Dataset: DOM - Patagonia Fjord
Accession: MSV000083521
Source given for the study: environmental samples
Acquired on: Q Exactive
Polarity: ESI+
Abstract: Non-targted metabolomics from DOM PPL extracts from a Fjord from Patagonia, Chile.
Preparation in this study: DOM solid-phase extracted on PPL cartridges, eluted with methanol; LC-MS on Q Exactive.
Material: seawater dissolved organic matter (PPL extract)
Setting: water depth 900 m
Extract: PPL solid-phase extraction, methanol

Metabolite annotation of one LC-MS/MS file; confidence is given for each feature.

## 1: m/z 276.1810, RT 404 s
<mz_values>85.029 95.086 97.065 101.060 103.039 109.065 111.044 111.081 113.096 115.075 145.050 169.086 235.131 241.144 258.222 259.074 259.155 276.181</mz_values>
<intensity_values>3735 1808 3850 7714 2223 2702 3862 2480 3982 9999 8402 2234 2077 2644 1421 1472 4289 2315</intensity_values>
<label>"C4H5O2+" "C7H11+" "C6H9O+" "C5H9O2+" "C4H7O3+" "C7H9O+" "C6H7O2+" "C7H11O+" "C7H13O+" "C6H11O2+" "C6H9O4+" "" "" "C13H21O4+ (H2O + NH3 lost)" "" "" "C13H23O5+ (NH3 lost)" "C13H26NO5+ precursor"</label>
-> Likely formula C13H22O5 ([M+NH4]+, ion C13H26NO5+).

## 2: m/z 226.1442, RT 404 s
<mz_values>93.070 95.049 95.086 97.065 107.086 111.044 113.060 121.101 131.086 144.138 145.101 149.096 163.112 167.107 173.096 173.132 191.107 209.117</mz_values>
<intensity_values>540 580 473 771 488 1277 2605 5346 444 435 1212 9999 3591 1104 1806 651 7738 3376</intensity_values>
<label>"C7H9+" "C6H7O+" "C7H11+" "C6H9O+" "C8H11+" "C6H7O2+" "C6H9O2+" "" "C10H11+ (C2H9NO3 lost)" "C8H18NO+ (C4H2O2 lost)" "C11H13+ (CH7NO3 lost)" "C10H13O+ (C2H7NO2 lost)" "C11H15O+ (CH5NO2 lost)" "C10H15O2+ (C2H5NO lost)" "C12H13O+ (2 H2O + NH3 lost)" "" "C12H15O2+ (H2O + NH3 lost)" "C12H17O3+ (NH3 lost)"</label>
-> Composition C12H20NO3+; not identified further.

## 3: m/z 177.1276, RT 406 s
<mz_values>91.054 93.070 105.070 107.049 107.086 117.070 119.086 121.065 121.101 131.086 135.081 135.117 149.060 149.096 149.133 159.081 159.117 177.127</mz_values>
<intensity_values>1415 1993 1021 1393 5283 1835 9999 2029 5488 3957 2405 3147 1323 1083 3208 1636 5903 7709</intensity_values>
<label>"C7H7+ (C5H10O lost)" "C7H9+ (C5H8O lost)" "C8H9+ (C4H8O lost)" "C7H7O+ (C5H10 lost)" "C8H11+ (C4H6O lost)" "C9H9+ (C3H8O lost)" "C9H11+ (C3H6O lost)" "C8H9O+ (C4H8 lost)" "" "C10H11+ (C2H6O lost)" "C9H11O+ (C3H6 lost)" "C10H15+ (C2H2O lost)" "" "C10H13O+ (C2H4 lost)" "C11H17+ (CO lost)" "" "C12H15+ (H2O lost)" "C12H17O+ precursor"</label>
-> Composition C12H17O+; not identified further.

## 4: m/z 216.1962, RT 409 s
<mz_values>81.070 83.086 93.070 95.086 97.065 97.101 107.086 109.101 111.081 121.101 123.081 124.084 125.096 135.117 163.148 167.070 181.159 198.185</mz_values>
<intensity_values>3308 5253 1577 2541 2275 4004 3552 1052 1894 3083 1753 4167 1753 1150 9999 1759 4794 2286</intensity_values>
<label>"C6H9+" "C6H11+" "C7H9+" "C7H11+" "C6H9O+" "C7H13+" "C8H11+" "C8H13+" "C7H11O+" "" "" "" "" "C10H15+ (C2H11NO2 lost)" "C12H19+ (2 H2O + NH3 lost)" "" "C12H21O+ (H2O + NH3 lost)" "C12H24NO+ (H2O lost)"</label>
-> Composition C12H26NO2+; not identified further.

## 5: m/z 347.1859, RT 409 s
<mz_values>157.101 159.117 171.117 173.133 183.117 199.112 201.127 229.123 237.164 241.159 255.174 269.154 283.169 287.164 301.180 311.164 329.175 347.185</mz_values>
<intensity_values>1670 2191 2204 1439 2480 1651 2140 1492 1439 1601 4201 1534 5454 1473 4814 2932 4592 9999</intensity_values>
<label>"C12H13+" "C12H15+" "C13H15+" "C13H17+" "C14H15+" "C14H15O+" "C14H17O+" "C15H17O2+" "C18H21+" "C17H21O+" "C18H23O+ (C2H4O4 lost)" "C18H21O2+ (C2H6O3 lost)" "C19H23O2+ (CH2O2 + H2O lost)" "C18H23O3+ (C2H4O2 lost)" "C19H25O3+ (CH2O2 lost)" "C20H23O3+ (2 H2O lost)" "C20H25O4+ (H2O lost)" "C20H27O5+ precursor"</label>
-> Likely formula C20H26O5 ([M+H]+, ion C20H27O5+).

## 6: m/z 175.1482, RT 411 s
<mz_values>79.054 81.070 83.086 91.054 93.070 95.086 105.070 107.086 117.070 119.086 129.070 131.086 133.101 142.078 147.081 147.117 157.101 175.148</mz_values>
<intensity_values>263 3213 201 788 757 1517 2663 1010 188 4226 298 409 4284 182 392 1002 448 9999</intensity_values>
<label>"C6H7+ (C7H12 lost)" "C6H9+ (C7H10 lost)" "C6H11+ (C7H8 lost)" "C7H7+ (C6H12 lost)" "C7H9+ (C6H10 lost)" "C7H11+ (C6H8 lost)" "C8H9+ (C5H10 lost)" "C8H11+ (C5H8 lost)" "C9H9+ (C4H10 lost)" "C9H11+ (C4H8 lost)" "" "C10H11+ (C3H8 lost)" "C10H13+ (C3H6 lost)" "" "" "C11H15+ (C2H4 lost)" "" "C13H19+ precursor"</label>
-> Composition C13H19+; not identified further.
Candidates for C13H20O [M+H-H2O]+, with the chance of each: 2,5,5-trimethyl-1,3,6,7-tetrahydronaphthalen-2-ol, CC1(O)CC=C2C(=CCCC2(C)C)C1: 12%; CC1=CC2=CC(O)CC(C)(C)C2CC1 (in silico): 3%; something else: 85%

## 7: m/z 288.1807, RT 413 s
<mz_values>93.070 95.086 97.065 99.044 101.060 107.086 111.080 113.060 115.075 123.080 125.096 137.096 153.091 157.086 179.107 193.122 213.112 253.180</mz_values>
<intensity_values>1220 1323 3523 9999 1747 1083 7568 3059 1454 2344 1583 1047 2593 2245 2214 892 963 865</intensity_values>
<label>"C7H9+" "C7H11+" "C6H9O+" "C5H7O2+" "C5H9O2+" "C8H11+" "C7H11O+" "C6H9O2+" "C6H11O2+" "" "C8H13O+" "C9H13O+" "C9H13O2+" "C8H13O3+" "C11H15O2+" "C12H17O2+ (C2H9NO3 lost)" "C11H17O4+ (C3H9NO lost)" ""</label>
-> Composition C14H26NO5+; not identified further.

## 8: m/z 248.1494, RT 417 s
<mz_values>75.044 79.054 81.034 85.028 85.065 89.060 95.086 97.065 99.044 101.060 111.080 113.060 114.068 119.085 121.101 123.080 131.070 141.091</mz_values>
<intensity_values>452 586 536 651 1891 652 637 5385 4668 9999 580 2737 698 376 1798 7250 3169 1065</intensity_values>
<label>"C3H7O2+" "C6H7+" "C5H5O+" "C4H5O2+" "C5H9O+" "C4H9O2+" "C7H11+" "C6H9O+" "C5H7O2+" "C5H9O2+" "C7H11O+" "C6H9O2+" "" "" "" "" "C6H11O3+" "C8H13O2+"</label>
-> Likely formula C11H18O5 ([M+NH4]+, ion C11H22NO5+).

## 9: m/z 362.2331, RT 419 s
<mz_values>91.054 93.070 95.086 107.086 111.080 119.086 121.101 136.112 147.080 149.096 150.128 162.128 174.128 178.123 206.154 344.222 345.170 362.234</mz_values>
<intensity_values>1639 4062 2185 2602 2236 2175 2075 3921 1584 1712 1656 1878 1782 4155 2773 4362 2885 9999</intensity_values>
<label>"C7H7+" "C7H9+" "C7H11+" "C8H11+" "C7H11O+" "C9H11+" "" "C9H14N+" "C10H11O+" "C10H13O+" "C10H16N+" "C11H16N+" "C12H16N+" "C11H16NO+" "C13H20NO+" "C21H30NO3+ (H2O lost)" "" "C21H32NO4+ precursor"</label>
-> Likely formula C21H31NO4 ([M+H]+, ion C21H32NO4+).

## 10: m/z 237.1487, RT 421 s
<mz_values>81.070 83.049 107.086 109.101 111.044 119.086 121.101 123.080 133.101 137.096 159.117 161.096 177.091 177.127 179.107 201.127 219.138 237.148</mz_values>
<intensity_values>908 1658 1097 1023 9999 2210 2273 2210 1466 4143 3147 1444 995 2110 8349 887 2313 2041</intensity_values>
<label>"C6H9+" "" "C8H11+" "C8H13+" "C6H7O2+" "C9H11+" "" "" "C10H13+" "C9H13O+" "C12H15+ (C2H6O3 lost)" "C11H13O+ (C3H8O2 lost)" "" "C12H17O+ (C2H4O2 lost)" "C11H15O2+ (C3H6O lost)" "C14H17O+ (2 H2O lost)" "C14H19O2+ (H2O lost)" "C14H21O3+ precursor"</label>
-> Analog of 7-methylidene-10-oxo-4-propan-2-ylundec-5-enoic acid (C=C(C=CC(CCC(=O)O)C(C)C)CCC(C)=O); mass difference -16.0313, -CH4. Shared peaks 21, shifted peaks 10. Ion C14H21O3+, neutral C14H20O3. Treat the relationship as a lead only.

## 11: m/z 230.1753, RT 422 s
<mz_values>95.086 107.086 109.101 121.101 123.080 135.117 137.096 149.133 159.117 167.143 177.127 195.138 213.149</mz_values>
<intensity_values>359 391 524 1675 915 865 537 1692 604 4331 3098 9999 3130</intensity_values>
<label>"" "" "C8H13+" "" "" "C10H15+ (C2H9NO3 lost)" "C9H13O+ (C3H11NO2 lost)" "C11H17+ (CH7NO3 lost)" "C12H15+ (H9NO3 lost)" "C11H19O+ (CH5NO2 lost)" "C12H17O+ (2 H2O + NH3 lost)" "C12H19O2+ (H2O + NH3 lost)" "C12H21O3+ (NH3 lost)"</label>
-> Composition C12H24NO3+; not identified further. Likely class: Lactones.

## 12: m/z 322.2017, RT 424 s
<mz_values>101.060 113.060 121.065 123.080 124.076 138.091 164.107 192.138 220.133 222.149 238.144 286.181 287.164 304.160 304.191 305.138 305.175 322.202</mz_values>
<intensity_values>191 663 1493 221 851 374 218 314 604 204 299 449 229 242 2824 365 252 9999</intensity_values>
<label>"C5H9O2+" "C6H9O2+" "C8H9O+" "" "C7H10NO+" "C8H12NO+" "C10H14NO+" "C12H18NO+" "C13H18NO2+" "C13H20NO2+" "C13H20NO3+ (C5H8O lost)" "C18H24NO2+ (2 H2O lost)" "C18H23O3+ (H2O + NH3 lost)" "" "C18H26NO3+ (H2O lost)" "" "C18H25O4+ (NH3 lost)" "C18H28NO4+ precursor"</label>
-> Composition C18H28NO4+; not identified further.

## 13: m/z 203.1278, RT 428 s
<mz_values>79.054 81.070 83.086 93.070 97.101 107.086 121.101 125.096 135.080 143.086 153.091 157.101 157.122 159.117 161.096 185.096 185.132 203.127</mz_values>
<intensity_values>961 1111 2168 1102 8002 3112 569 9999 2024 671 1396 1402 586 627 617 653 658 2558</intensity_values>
<label>"C6H7+" "C6H9+" "C6H11+" "C7H9+" "C7H13+" "C8H11+ (C2H8O4 lost)" "" "C8H13O+ (C2H6O3 lost)" "C9H11O+ (CH8O3 lost)" "" "C9H13O2+ (CH6O2 lost)" "" "C9H17O2+ (CH2O2 lost)" "" "" "" "" "C10H19O4+ precursor"</label>
-> Likely formula C10H18O4 ([M+H]+, ion C10H19O4+).
Candidates for C10H18O4 [M+H]+, with the chance of each: COC(=O)CCCCCCCC(=O)O: 62%; Sebacic acid, O=C(O)CCCCCCCCC(=O)O: 9%; something else: 29%

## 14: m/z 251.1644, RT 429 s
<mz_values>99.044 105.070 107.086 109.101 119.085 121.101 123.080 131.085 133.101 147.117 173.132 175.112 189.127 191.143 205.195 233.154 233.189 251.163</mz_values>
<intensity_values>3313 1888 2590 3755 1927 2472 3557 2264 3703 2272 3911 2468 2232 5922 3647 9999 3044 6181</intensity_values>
<label>"C5H7O2+" "C8H9+" "C8H11+" "C8H13+" "C9H11+" "" "" "C10H11+" "C10H13+" "C11H15+" "C13H17+ (C2H6O3 lost)" "C12H15O+ (C3H8O2 lost)" "C13H17O+ (C2H6O2 lost)" "C13H19O+ (C2H4O2 lost)" "" "C15H21O2+ (H2O lost)" "" "C15H23O3+ precursor"</label>
-> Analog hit: 5-hydroxyculmorin | CC1(C)C(O)CCC2(C)C3C(O)CC2(C)C(O)C31 | [M+H-H2O]+ | delta +13.9793 | +O -H2. 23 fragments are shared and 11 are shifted. That gives C15H23O3+. Treat the relationship as a lead only.

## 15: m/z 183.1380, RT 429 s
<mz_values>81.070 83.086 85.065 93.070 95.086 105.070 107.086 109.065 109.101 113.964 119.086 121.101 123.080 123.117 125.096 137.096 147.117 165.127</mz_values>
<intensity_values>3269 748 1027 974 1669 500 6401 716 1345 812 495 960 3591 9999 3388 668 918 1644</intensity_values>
<label>"C6H9+" "C6H11+" "C5H9O+ (C6H10O lost)" "C7H9+ (C4H10O2 lost)" "C7H11+ (C4H8O2 lost)" "C8H9+ (C3H10O2 lost)" "C8H11+ (C3H8O2 lost)" "C7H9O+ (C4H10O lost)" "C8H13+ (C3H6O2 lost)" "" "C9H11+ (C2H8O2 lost)" "" "" "C9H15+ (C2H4O2 lost)" "C8H13O+ (C3H6O lost)" "C9H13O+ (C2H6O lost)" "C11H15+ (2 H2O lost)" "C11H17O+ (H2O lost)"</label>
-> Likely formula C11H18O2 ([M+H]+, ion C11H19O2+).

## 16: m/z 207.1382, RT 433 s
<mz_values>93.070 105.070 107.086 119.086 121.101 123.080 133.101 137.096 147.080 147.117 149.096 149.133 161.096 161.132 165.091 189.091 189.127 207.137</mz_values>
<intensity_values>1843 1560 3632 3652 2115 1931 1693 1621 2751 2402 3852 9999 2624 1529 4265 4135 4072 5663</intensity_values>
<label>"C7H9+" "C8H9+" "C8H11+" "C9H11+ (C4H8O2 lost)" "" "" "C10H13+ (C3H6O2 lost)" "C9H13O+ (C4H6O lost)" "C10H11O+ (C3H8O lost)" "C11H15+ (C2H4O2 lost)" "C10H13O+ (C3H6O lost)" "C11H17+ (C2H2O2 lost)" "C11H13O+ (C2H6O lost)" "C12H17+ (CH2O2 lost)" "C10H13O2+ (C3H6 lost)" "" "C13H17O+ (H2O lost)" "C13H19O2+ precursor"</label>
-> Composition C13H19O2+; not identified further.

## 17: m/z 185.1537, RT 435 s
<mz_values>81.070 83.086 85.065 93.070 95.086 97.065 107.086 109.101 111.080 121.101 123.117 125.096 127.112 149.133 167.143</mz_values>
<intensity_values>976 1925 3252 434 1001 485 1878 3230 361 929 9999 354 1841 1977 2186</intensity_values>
<label>"C6H9+" "C6H11+" "C5H9O+" "C7H9+ (C4H12O2 lost)" "C7H11+ (C4H10O2 lost)" "C6H9O+ (C5H12O lost)" "C8H11+ (C3H10O2 lost)" "C8H13+ (C3H8O2 lost)" "" "" "C9H15+ (C2H6O2 lost)" "" "C8H15O+ (C3H6O lost)" "C11H17+ (2 H2O lost)" "C11H19O+ (H2O lost)"</label>
-> Likely formula C11H20O2 ([M+H]+, ion C11H21O2+).

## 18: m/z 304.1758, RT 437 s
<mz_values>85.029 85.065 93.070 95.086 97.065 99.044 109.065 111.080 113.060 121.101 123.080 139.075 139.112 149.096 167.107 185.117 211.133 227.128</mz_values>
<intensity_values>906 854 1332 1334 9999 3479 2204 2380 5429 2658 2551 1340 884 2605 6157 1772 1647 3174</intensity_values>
<label>"C4H5O2+" "C5H9O+" "C7H9+" "C7H11+" "C6H9O+" "C5H7O2+" "C7H9O+" "C7H11O+" "C6H9O2+" "" "" "C8H11O2+" "C9H15O+" "C10H13O+" "C10H15O2+" "C10H17O3+" "C12H19O3+ (C2H7NO3 lost)" "C12H19O4+ (C2H7NO2 lost)"</label>
-> Composition C14H26NO6+; not identified further.

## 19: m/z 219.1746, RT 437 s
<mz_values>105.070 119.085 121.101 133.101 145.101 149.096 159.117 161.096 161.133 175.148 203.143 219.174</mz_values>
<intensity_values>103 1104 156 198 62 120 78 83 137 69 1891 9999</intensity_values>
<label>"C8H9+" "C9H11+" "" "C10H13+ (C5H10O lost)" "" "C10H13O+ (C5H10 lost)" "C12H15+ (C3H8O lost)" "C11H13O+ (C4H10 lost)" "C12H17+ (C3H6O lost)" "" "C14H19O+ (CH4 lost)" "C15H23O+ precursor"</label>
-> Composition C15H23O+; not identified further.

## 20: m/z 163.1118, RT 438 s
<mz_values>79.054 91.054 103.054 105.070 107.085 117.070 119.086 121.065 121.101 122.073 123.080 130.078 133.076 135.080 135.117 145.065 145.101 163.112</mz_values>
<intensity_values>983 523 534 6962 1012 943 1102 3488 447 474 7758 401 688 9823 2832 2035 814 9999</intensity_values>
<label>"C6H7+ (C5H8O lost)" "C7H7+ (C4H8O lost)" "C8H7+ (C3H8O lost)" "C8H9+ (C3H6O lost)" "C8H11+ (C3H4O lost)" "C9H9+ (C2H6O lost)" "C9H11+ (C2H4O lost)" "C8H9O+ (C3H6 lost)" "" "" "" "" "" "C9H11O+ (C2H4 lost)" "C10H15+ (CO lost)" "" "C11H13+ (H2O lost)" "C11H15O+ precursor"</label>
-> Composition C11H15O+; not identified further.

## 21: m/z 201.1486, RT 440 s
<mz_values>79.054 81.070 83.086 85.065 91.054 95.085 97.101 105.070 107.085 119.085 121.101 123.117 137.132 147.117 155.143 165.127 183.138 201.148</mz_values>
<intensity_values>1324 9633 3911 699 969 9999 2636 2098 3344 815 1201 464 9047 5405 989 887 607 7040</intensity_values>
<label>"C6H7+" "C6H9+" "C6H11+" "C5H9O+" "C7H7+" "C7H11+" "C7H13+" "C8H9+ (C3H12O3 lost)" "C8H11+ (C3H10O3 lost)" "C9H11+ (C2H10O3 lost)" "" "C9H15+ (C2H6O3 lost)" "C10H17+ (CH2O2 + H2O lost)" "C11H15+ (3 H2O lost)" "C10H19O+ (CH2O2 lost)" "C11H17O+ (2 H2O lost)" "C11H19O2+ (H2O lost)" "C11H21O3+ precursor"</label>
-> Level 3: related to the [M+H-H2O]+ ion of Brassylic acid, O=C(O)CCCCCCCCCCCC(=O)O, with -C2H2 (-26.0157 Da). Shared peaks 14, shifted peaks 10. That gives C11H21O3+. Treat the relationship as a lead only.

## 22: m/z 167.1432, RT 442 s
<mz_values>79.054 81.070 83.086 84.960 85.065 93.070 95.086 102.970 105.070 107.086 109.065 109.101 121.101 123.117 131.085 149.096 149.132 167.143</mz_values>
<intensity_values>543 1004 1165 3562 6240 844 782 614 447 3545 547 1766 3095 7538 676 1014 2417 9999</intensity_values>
<label>"C6H7+ (C5H12O lost)" "C6H9+ (C5H10O lost)" "C6H11+ (C5H8O lost)" "" "C5H9O+ (C6H10 lost)" "C7H9+ (C4H10O lost)" "C7H11+ (C4H8O lost)" "" "C8H9+ (C3H10O lost)" "C8H11+ (C3H8O lost)" "C7H9O+ (C4H10 lost)" "C8H13+ (C3H6O lost)" "" "C9H15+ (C2H4O lost)" "" "" "C11H17+ (H2O lost)" "C11H19O+ precursor"</label>
-> Composition C11H19O+; not identified further.
Candidates for C11H18O [M+H]+, with the chance of each: 2,6,6-Trimethyl-1-cyclohexene-1-acetaldehyde, CC1=C(CC=O)C(C)(C)CCC1: 24%; something else: 76%

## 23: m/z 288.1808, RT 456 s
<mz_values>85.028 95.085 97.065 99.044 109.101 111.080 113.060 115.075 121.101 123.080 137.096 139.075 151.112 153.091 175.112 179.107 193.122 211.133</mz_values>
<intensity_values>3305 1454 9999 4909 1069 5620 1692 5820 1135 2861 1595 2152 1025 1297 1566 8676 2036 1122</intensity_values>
<label>"C4H5O2+" "C7H11+" "C6H9O+" "C5H7O2+" "C8H13+" "C7H11O+" "C6H9O2+" "C6H11O2+" "" "" "C9H13O+" "C8H11O2+" "C10H15O+" "C9H13O2+" "C12H15O+" "C11H15O2+" "C12H17O2+ (C2H9NO3 lost)" "C12H19O3+ (C2H7NO2 lost)"</label>
-> Composition C14H26NO5+; not identified further.

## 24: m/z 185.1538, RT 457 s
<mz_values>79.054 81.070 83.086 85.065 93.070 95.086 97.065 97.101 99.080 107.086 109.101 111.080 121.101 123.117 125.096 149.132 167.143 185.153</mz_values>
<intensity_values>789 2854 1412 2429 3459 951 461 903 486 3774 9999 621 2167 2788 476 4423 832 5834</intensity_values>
<label>"C6H7+" "C6H9+" "C6H11+" "C5H9O+" "C7H9+ (C4H12O2 lost)" "C7H11+ (C4H10O2 lost)" "C6H9O+ (C5H12O lost)" "C7H13+ (C4H8O2 lost)" "C6H11O+ (C5H10O lost)" "C8H11+ (C3H10O2 lost)" "C8H13+ (C3H8O2 lost)" "C7H11O+ (C4H10O lost)" "" "C9H15+ (C2H6O2 lost)" "C8H13O+ (C3H8O lost)" "C11H17+ (2 H2O lost)" "C11H19O+ (H2O lost)" "C11H21O2+ precursor"</label>
-> Likely formula C11H20O2 ([M+H]+, ion C11H21O2+).

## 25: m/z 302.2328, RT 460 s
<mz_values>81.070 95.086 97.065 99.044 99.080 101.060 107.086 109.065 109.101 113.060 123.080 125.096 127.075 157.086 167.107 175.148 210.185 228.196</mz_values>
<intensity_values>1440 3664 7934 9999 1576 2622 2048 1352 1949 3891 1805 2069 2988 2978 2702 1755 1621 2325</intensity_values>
<label>"C6H9+" "C7H11+" "C6H9O+" "C5H7O2+" "C6H11O+" "C5H9O2+" "C8H11+" "C7H9O+" "C8H13+" "C6H9O2+" "" "C8H13O+" "C7H11O2+" "C8H13O3+" "" "C13H19+" "C13H24NO+ (C3H8O3 lost)" "C13H26NO2+ (C3H6O2 lost)"</label>
-> Tentative composition C16H32NO4+.

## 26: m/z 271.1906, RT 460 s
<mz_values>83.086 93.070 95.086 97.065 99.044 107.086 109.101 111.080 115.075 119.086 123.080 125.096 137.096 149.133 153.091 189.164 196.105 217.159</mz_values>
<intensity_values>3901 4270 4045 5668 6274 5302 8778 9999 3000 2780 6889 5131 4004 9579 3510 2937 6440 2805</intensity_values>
<label>"C6H11+" "C7H9+" "C7H11+" "C6H9O+" "C5H7O2+" "C8H11+" "C8H13+" "C7H11O+" "C6H11O2+" "C9H11+" "" "C8H13O+" "C9H13O+" "C11H17+" "C9H13O2+" "C14H21+ (CH6O4 lost)" "" "C15H21O+ (3 H2O lost)"</label>
-> Composition C15H27O4+; not identified further.

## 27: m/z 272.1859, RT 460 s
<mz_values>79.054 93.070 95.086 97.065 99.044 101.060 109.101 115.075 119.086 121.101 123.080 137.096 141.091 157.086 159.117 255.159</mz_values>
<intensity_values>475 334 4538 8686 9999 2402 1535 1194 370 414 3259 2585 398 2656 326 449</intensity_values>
<label>"C6H7+" "" "C7H11+" "C6H9O+" "C5H7O2+" "C5H9O2+" "C8H13+" "C6H11O2+" "" "" "" "C9H13O+" "" "C8H13O3+" "" "C14H23O4+ (NH3 lost)"</label>
-> Composition C14H26NO4+; not identified further.

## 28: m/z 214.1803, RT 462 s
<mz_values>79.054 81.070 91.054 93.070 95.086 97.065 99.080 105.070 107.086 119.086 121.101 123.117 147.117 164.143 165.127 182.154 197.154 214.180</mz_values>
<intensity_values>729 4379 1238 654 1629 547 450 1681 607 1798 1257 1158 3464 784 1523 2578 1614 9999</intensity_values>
<label>"C6H7+" "C6H9+" "C7H7+" "C7H9+" "C7H11+" "C6H9O+" "C6H11O+" "C8H9+" "C8H11+" "C9H11+ (C3H13NO2 lost)" "" "C9H15+ (C3H9NO2 lost)" "C11H15+ (CH9NO2 lost)" "C11H18N+ (CH6O2 lost)" "C11H17O+ (CH7NO lost)" "C11H20NO+ (CH4O lost)" "C12H21O2+ (NH3 lost)" "C12H24NO2+ precursor"</label>
-> Composition C12H24NO2+; not identified further.

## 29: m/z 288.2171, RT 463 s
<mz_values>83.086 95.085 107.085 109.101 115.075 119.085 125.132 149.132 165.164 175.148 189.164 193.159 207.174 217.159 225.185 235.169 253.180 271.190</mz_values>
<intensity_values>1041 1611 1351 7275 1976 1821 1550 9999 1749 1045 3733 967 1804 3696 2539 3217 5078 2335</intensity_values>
<label>"C6H11+" "C7H11+" "C8H11+" "C8H13+" "C6H11O2+" "C9H11+" "C9H17+" "C11H17+" "C12H21+" "C13H19+" "C14H21+ (CH9NO4 lost)" "C13H21O+ (C2H9NO3 lost)" "C14H23O+ (CH7NO3 lost)" "C15H21O+ (H9NO3 lost)" "C14H25O2+ (CH5NO2 lost)" "C15H23O2+ (2 H2O + NH3 lost)" "C15H25O3+ (H2O + NH3 lost)" "C15H27O4+ (NH3 lost)"</label>
-> Likely formula C15H26O4 ([M+NH4]+, ion C15H30NO4+).
